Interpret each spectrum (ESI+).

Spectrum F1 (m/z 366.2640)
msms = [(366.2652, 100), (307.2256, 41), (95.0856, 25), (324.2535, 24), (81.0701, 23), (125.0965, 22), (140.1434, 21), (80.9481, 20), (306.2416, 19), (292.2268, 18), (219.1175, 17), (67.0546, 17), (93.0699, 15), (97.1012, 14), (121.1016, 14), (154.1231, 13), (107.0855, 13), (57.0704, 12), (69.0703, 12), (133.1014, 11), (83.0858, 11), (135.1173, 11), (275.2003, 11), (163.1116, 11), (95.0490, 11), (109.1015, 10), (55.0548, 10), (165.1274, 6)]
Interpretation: The ion is C21H36NO4+. RT = 4.8 min.
Fragment ions: 55.0548 C4H7+; 57.0704 C4H9+; 67.0546 C5H7+; 69.0703 C5H9+; 81.0701 C6H9+; 83.0858 C6H11+; 93.0699 C7H9+; 95.0490 C6H7O+; 95.0856 C7H11+; 97.1012 C7H13+; 107.0855 C8H11+; 109.1015 C8H13+; 121.1016 C9H13+; 125.0965 C8H13O+; 133.1014 C10H13+; 135.1173 C10H15+; 140.1434 C9H18N+; 154.1231 C9H16NO+; 163.1116 C11H15O+; 165.1274 C11H17O+; 275.2003 C18H27O2+ (loss of C3H9NO2); 292.2268 C18H30NO2+ (loss of C3H6O2); 306.2416 C19H32NO2+ (loss of C2H4O2); 307.2256 C19H31O3+ (loss of C2H5NO); 324.2535 C19H34NO3+ (loss of C2H2O); 366.2652 C21H36NO4+ precursor

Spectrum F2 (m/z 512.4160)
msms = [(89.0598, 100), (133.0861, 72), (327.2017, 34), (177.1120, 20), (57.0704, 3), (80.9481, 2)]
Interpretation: C26H58NO8+; most likely C26H54O8 as [M+NH4]+. No structure assigned. RT = 4.8 min.
Fragment ions: 89.0598 C4H9O2+; 133.0861 C6H13O3+; 177.1120 C8H17O4+; 327.2017 C14H31O8+ (loss of C12H27N)
Structure candidates for C26H54O8 [M+NH4]+, most likely first: Dodecylheptaglycol, CCCCCCCCCCCCOCCOCCOCCOCCOCCOCCOCCO: 30%; CCCCCCCCCCC(C)OCCOCCOCCOCCOCCOCCOCCO (in silico): 5%; something else: 65%

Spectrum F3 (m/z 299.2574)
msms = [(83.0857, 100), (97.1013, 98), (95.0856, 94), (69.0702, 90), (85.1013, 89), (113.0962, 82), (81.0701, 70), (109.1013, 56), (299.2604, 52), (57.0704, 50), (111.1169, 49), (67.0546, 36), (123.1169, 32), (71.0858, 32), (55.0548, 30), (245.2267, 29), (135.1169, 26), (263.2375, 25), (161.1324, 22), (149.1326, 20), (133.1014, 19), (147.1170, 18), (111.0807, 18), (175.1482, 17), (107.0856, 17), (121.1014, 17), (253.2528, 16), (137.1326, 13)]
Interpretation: The ion is C18H35O3+. RT = 4.9 min.
Fragment ions: 55.0548 C4H7+; 57.0704 C4H9+; 67.0546 C5H7+; 69.0702 C5H9+; 71.0858 C5H11+; 81.0701 C6H9+; 83.0857 C6H11+; 85.1013 C6H13+; 95.0856 C7H11+; 97.1013 C7H13+; 107.0856 C8H11+ (loss of C10H24O3); 109.1013 C8H13+ (loss of C10H22O3); 111.0807 C7H11O+ (loss of C11H24O2); 111.1169 C8H15+ (loss of C10H20O3); 113.0962 C7H13O+ (loss of C11H22O2); 121.1014 C9H13+ (loss of C9H22O3); 123.1169 C9H15+ (loss of C9H20O3); 133.1014 C10H13+ (loss of C8H22O3); 135.1169 C10H15+ (loss of C8H20O3); 137.1326 C10H17+ (loss of C8H18O3); 147.1170 C11H15+ (loss of C7H20O3); 149.1326 C11H17+ (loss of C7H18O3); 161.1324 C12H17+ (loss of C6H18O3); 245.2267 C18H29+ (loss of 3 H2O); 253.2528 C17H33O+ (loss of CH2O2); 263.2375 C18H31O+ (loss of 2 H2O); 299.2604 C18H35O3+ precursor

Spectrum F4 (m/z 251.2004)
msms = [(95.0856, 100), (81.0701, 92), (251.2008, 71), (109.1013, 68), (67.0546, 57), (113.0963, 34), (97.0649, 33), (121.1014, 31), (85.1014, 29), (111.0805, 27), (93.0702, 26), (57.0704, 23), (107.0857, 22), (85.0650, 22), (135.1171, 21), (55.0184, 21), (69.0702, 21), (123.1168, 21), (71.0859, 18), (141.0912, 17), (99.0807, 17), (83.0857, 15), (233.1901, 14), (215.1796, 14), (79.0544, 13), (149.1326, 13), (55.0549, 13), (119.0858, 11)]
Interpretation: The ion is C16H27O2+. RT = 4.9 min.
Fragment ions: 55.0184 C3H3O+ (loss of C13H24O); 55.0549 C4H7+ (loss of C12H20O2); 57.0704 C4H9+ (loss of C12H18O2); 67.0546 C5H7+ (loss of C11H20O2); 69.0702 C5H9+ (loss of C11H18O2); 71.0859 C5H11+ (loss of C11H16O2); 79.0544 C6H7+ (loss of C10H20O2); 81.0701 C6H9+ (loss of C10H18O2); 83.0857 C6H11+ (loss of C10H16O2); 85.0650 C5H9O+ (loss of C11H18O); 85.1014 C6H13+ (loss of C10H14O2); 93.0702 C7H9+ (loss of C9H18O2); 95.0856 C7H11+ (loss of C9H16O2); 97.0649 C6H9O+ (loss of C10H18O); 99.0807 C6H11O+ (loss of C10H16O); 107.0857 C8H11+ (loss of C8H16O2); 109.1013 C8H13+ (loss of C8H14O2); 111.0805 C7H11O+ (loss of C9H16O); 113.0963 C7H13O+ (loss of C9H14O); 119.0858 C9H11+ (loss of C7H16O2); 121.1014 C9H13+ (loss of C7H14O2); 123.1168 C9H15+ (loss of C7H12O2); 135.1171 C10H15+ (loss of C6H12O2); 141.0912 C8H13O2+ (loss of C8H14); 149.1326 C11H17+ (loss of C5H10O2); 215.1796 C16H23+ (loss of 2 H2O); 233.1901 C16H25O+ (loss of H2O); 251.2008 C16H27O2+ precursor

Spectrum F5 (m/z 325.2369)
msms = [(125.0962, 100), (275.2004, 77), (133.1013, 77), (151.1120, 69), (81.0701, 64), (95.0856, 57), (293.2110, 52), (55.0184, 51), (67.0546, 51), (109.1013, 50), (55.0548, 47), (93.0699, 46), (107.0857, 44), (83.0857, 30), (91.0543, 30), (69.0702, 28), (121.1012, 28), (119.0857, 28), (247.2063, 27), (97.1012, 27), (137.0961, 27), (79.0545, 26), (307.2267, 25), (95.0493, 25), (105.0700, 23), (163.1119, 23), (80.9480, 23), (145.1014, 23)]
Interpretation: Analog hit: FA 18:2;O3 | [M+H-H2O]+ | delta +14.0157 | +CH2. That gives C19H33O4+. Treat the relationship as a lead only. RT = 4.9 min.
Fragment ions: 55.0548 C4H7+; 67.0546 C5H7+; 69.0702 C5H9+; 79.0545 C6H7+; 81.0701 C6H9+; 83.0857 C6H11+; 91.0543 C7H7+; 93.0699 C7H9+; 95.0493 C6H7O+; 95.0856 C7H11+; 97.1012 C7H13+; 105.0700 C8H9+; 107.0857 C8H11+; 109.1013 C8H13+; 119.0857 C9H11+; 121.1012 C9H13+; 125.0962 C8H13O+; 133.1013 C10H13+ (loss of C9H20O4); 137.0961 C9H13O+ (loss of C10H20O3); 145.1014 C11H13+ (loss of C8H20O4); 151.1120 C10H15O+ (loss of C9H18O3); 163.1119 C11H15O+ (loss of C8H18O3); 275.2004 C18H27O2+ (loss of CH6O2); 293.2110 C18H29O3+ (loss of CH4O); 307.2267 C19H31O3+ (loss of H2O)

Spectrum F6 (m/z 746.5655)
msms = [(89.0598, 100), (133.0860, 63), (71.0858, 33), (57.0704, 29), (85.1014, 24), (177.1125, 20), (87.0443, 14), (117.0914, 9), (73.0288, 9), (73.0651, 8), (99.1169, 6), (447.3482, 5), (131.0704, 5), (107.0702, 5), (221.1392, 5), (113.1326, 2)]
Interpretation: C37H80NO13+; most likely C37H76O13 as [M+NH4]+. No structure assigned. RT = 4.9 min.
Fragment ions: 57.0704 C4H9+; 71.0858 C5H11+; 73.0288 C3H5O2+; 73.0651 C4H9O+; 85.1014 C6H13+; 87.0443 C4H7O2+; 89.0598 C4H9O2+; 99.1169 C7H15+; 107.0702 C4H11O3+; 117.0914 C6H13O2+; 131.0704 C6H11O3+; 133.0860 C6H13O3+; 177.1125 C8H17O4+; 221.1392 C10H21O5+
Structure candidates for C37H76O13 [M+NH4]+, most likely first: CCCCCCCCCCCCCOCCOCCOCCOCCOCCOCCOCCOCCOCCOCCOCCOCCO: 30%; CC(C)CCCCCCCCCCOCCOCCOCCOCCOCCOCCOCCOCCOCCOCCOCCOCCO: 6%; something else: 64%

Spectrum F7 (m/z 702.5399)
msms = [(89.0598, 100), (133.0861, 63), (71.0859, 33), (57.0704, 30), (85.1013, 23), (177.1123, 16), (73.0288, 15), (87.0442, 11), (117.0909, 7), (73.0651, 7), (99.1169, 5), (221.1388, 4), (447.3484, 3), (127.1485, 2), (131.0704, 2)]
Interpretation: C35H76NO12+; most likely C35H72O12 as [M+NH4]+. No structure assigned. RT = 4.9 min.
Fragment ions: 57.0704 C4H9+; 71.0859 C5H11+; 73.0288 C3H5O2+; 73.0651 C4H9O+; 85.1013 C6H13+; 87.0442 C4H7O2+; 89.0598 C4H9O2+; 99.1169 C7H15+; 117.0909 C6H13O2+; 133.0861 C6H13O3+; 177.1123 C8H17O4+; 221.1388 C10H21O5+
Structure candidates for C35H72O12 [M+NH4]+, most likely first: CCCCCCCCCCCCCOCCOCCOCCOCCOCCOCCOCCOCCOCCOCCOCCO: 30%; CC(C)CCCCCCCCCCOCCOCCOCCOCCOCCOCCOCCOCCOCCOCCOCCO: 8%; something else: 62%

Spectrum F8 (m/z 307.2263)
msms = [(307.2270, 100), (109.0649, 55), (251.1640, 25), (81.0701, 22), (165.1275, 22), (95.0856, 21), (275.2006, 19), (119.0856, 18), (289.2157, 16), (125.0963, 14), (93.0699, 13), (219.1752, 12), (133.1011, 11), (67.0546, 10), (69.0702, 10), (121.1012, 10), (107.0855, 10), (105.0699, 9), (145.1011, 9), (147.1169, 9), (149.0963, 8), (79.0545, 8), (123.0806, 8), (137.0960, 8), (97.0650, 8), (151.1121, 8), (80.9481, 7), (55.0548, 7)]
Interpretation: The ion is C19H31O3+. RT = 4.9 min.
Fragment ions: 55.0548 C4H7+; 67.0546 C5H7+; 69.0702 C5H9+; 79.0545 C6H7+; 81.0701 C6H9+; 93.0699 C7H9+; 95.0856 C7H11+; 97.0650 C6H9O+; 105.0699 C8H9+; 107.0855 C8H11+; 109.0649 C7H9O+ (loss of C12H22O2); 119.0856 C9H11+ (loss of C10H20O3); 121.1012 C9H13+ (loss of C10H18O3); 123.0806 C8H11O+ (loss of C11H20O2); 125.0963 C8H13O+ (loss of C11H18O2); 133.1011 C10H13+ (loss of C9H18O3); 137.0960 C9H13O+ (loss of C10H18O2); 145.1011 C11H13+ (loss of C8H18O3); 147.1169 C11H15+ (loss of C8H16O3); 149.0963 C10H13O+ (loss of C9H18O2); 151.1121 C10H15O+ (loss of C9H16O2); 165.1275 C11H17O+ (loss of C8H14O2); 219.1752 C15H23O+ (loss of C4H8O2); 251.1640 C15H23O3+ (loss of C4H8); 275.2006 C18H27O2+ (loss of CH4O); 289.2157 C19H29O2+ (loss of H2O); 307.2270 C19H31O3+ precursor

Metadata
Source given for the study: environmental samples
Mass spectrometer: Q Exactive
Study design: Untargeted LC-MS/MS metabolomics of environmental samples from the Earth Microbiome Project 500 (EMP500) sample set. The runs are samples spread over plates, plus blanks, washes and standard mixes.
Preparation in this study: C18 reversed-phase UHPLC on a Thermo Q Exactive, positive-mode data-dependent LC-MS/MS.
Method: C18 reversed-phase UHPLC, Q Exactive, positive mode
Project: EMP 500 Metabolomics
MassIVE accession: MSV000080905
